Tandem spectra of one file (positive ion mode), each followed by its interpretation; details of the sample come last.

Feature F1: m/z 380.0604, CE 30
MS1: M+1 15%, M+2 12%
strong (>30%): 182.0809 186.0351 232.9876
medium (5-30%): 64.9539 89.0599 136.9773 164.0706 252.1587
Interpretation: Unassigned. Elutes at 1.8 min.

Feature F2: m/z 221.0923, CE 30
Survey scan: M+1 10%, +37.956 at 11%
strong (>30%): 176.0708 [C10H10NO2+ (CH3NO lost)]
medium (5-30%): 162.0551 [C9H8NO2+ (C2H5NO lost)] 204.0658 [C11H10NO3+ (NH3 lost)] 204.1134
weak (<5%): 221.0931 [C11H13N2O3+ (precursor)]
Interpretation: Ion C11H13N2O3+, likely [M+H]+ of C11H12N2O3; structure open. Elutes at 1.9 min.
Candidates for C11H12N2O3 [M+H]+, with the chance of each: 5-hydroxy-l-tryptophan, NC(Cc1c[nH]c2ccc(O)cc12)C(=O)O, p=0.24 | 2-(5-methoxy-2-oxo-1,3-dihydroindol-3-yl)acetamide, COc1ccc2c(c1)C(CC(N)=O)C(=O)N2, p=0.05 | 2-(6-hydroxy-5-methoxy-1H-indol-3-yl)acetamide, COc1cc2c(CC(N)=O)c[nH]c2cc1O, p=0.05 | something else, p=0.66

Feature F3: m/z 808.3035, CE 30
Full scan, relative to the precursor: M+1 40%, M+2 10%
strong (>30%): 177.0548 [C10H9O3+]
medium (5-30%): 137.0602 [C8H9O2+] 145.0287 [C9H5O2+] 179.0703 [C10H11O3+] 201.0550 [C12H9O3+] 325.1072 [C19H17O5+] 339.1073 [C16H19O8+] 355.1180 [C20H19O6+] 487.1597 [C25H27O10+] 535.1817 [C26H31O12+]
weak (<5%): 69.0336 127.0392 147.0444 149.0599 161.0595 175.0392 [C10H7O3+] 193.0500 321.0984 337.1055 373.1284 517.1703 [C26H29O11+]
Interpretation: Ion C38H50NO18+, likely [M+NH4]+ of C38H46O18; structure open. Elutes at 1.9 min.

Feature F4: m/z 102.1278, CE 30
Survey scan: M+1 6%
strong (>30%): 102.1278 [C6H16N+ (precursor)]
medium (5-30%): 58.0654 [C3H8N+ (C3H8 lost)] 74.0965 [C4H12N+ (C2H4 lost)]
weak (<5%): 56.0498 60.0447 72.0809 [C4H10N+ (C2H6 lost)]
Interpretation: Ion C6H16N+, likely [M+H]+ of C6H15N; structure open. Likely class: Organonitrogen compounds. Elutes at 1.9 min.
Candidates for C6H15N [M+H]+, with the chance of each: Triethylamine, CCN(CC)CC, p=0.45 | something else, p=0.55

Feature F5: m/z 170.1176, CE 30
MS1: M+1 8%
strong (>30%): 55.0546 [C4H7+] 83.0856 [C6H11+ (C3H5NO2 lost)] 97.1013 [C7H13+ (C2H3NO2 lost)] 107.0856 [C8H11+ (CH5NO2 lost)] 124.1121 [C8H14N+ (CH2O2 lost)] 125.0962 [C8H13O+ (CH3NO lost)] 135.0806 [C9H11O+ (H2O + NH3 lost)] 142.1228 [C8H16NO+ (CO lost)] 170.1174 [C9H16NO2+ (precursor)]
medium (5-30%): 57.0703 [C4H9+] 67.0544 [C5H7+] 69.0337 [C4H5O+] 79.0543 [C6H7+ (C3H9NO2 lost)] 81.0700 [C6H9+ (C3H7NO2 lost)] 86.0601 [C4H8NO+ (C5H8O lost)] 93.0699 [C7H9+ (C2H7NO2 lost)] 100.0757 [C5H10NO+ (C4H6O lost)] 100.1122 [C6H14N+ (C3H2O2 lost)] 109.1013 [C8H13+ (CH3NO2 lost)] 152.1072 [C9H14NO+ (H2O lost)] 153.0910 [C9H13O2+ (NH3 lost)]
weak (<5%): 55.0181 [C3H3O+] 69.0700 [C5H9+] 92.0496 111.0804 [C7H11O+ (C2H5NO lost)] 117.0696 138.0546
Interpretation: The ion is C9H16NO2+. Elutes at 1.9 min.

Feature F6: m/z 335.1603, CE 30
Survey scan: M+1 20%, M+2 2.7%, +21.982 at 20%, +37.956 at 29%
strong (>30%): 164.0707 [C9H10NO2+] 182.0814 [C9H12NO3+]
medium (5-30%): 122.0604 [C7H8NO+] 136.0758 [C8H10NO+] 212.9504
Interpretation: The ion is C17H23N2O5+. Elutes at 1.9 min.
Candidates for C17H22N2O5 [M+H]+, with the chance of each: CC(=O)c1c(C)[nH]c(C(=O)N2CC3COCCC3(C(=O)O)C2)c1C, p=0.34 | something else, p=0.66

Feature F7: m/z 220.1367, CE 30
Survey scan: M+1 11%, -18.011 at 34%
strong (>30%): 203.1101 [C10H19O2S+ (NH3 lost)]
medium (5-30%): 69.0701 [C5H9+] 139.1119 [C9H15O+ (CH7NOS lost)] 220.1369 [C10H22NO2S+ (precursor)]
weak (<5%): 95.0856 [C7H11+] 111.1164 [C8H15+] 137.0959 175.1151 [C9H19OS+ (CH3NO lost)]
Interpretation: The ion is C10H22NO2S+. Elutes at 1.9 min.

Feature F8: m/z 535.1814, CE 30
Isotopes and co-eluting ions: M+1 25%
strong (>30%): 177.0547 [C10H9O3+]
medium (5-30%): 145.0285 [C9H5O2+] 201.0542 [C12H9O3+] 339.1079 [C16H19O8+]
weak (<5%): 69.0335 127.0383 137.0598 147.0441 179.0701 325.1054 337.1055 355.1155 487.1604 535.1786 [C26H31O12+ (precursor)]
Interpretation: The ion is C26H31O12+. Elutes at 1.9 min.

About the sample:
Organism or sample type: Arabidopsis thaliana
MS platform: Thermo Q Exactive HF hybrid Orbitrap
Method: HILIC amide, positive mode
Material: plant tissue
Data set: Arabidopsis Nit1 knockout metabolomics
Repository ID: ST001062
